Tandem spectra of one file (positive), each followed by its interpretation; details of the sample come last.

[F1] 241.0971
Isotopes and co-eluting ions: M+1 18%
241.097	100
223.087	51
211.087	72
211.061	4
Likely formula C14H12N2O2 ([M+H]+, ion C14H13N2O2+). Confidence 0.98. tR 267 s. Collision energy 30.
Assigned peaks: 211.087: C13H11N2O+ loss of CH2O | 223.087: C14H11N2O+ loss of H2O | 241.097: C14H13N2O2+ (precursor)
Chance of each structure for C14H12N2O2 [M+H]+: 3-hydroxy-1-(9H-pyrido[3,4-b]indol-1-yl)propan-1-one, O=C(CCO)c1nccc2c1[nH]c1ccccc12 (in silico), p=21% | other, p=79%

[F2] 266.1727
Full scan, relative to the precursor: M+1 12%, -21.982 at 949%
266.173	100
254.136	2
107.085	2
Composition C13H25NNaO3+; not identified further. This ion alone may not settle the call. Confidence 0.97. tR 267 s. Collision energy 30.
Assigned peaks: 107.085: C8H11+ | 266.173: C13H25NNaO3+ (precursor)

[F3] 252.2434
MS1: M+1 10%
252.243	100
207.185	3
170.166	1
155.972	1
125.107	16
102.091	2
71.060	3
Likely formula C15H29N3 ([M+H]+, ion C15H30N3+). Likely class: Organonitrogen compounds. Confidence 0.91. tR 267 s. Collision energy 30.
Assigned peaks: 71.060: C3H7N2+ | 125.107: C7H13N2+ | 170.166: C9H20N3+ loss of C6H10 | 252.243: C15H30N3+ (precursor)
Chance of each structure for C15H29N3 [M+H]+: 2,3-dicyclohexyl-1,1-dimethylguanidine, CN(C)C(=NC1CCCCC1)NC1CCCCC1, p=51% | other, p=49%

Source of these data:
Organism or sample type: Lacticaseibacillus casei
MS platform: Thermo Orbitrap Exploris 120
Genotype: wild type
Dose: 1.5 mM
Medium: MRS
Time: 2 hours
Treatment: hydrogen peroxide oxidative stress
Method: positive ion mode, reversed phase
Material: bacterial cells
Study: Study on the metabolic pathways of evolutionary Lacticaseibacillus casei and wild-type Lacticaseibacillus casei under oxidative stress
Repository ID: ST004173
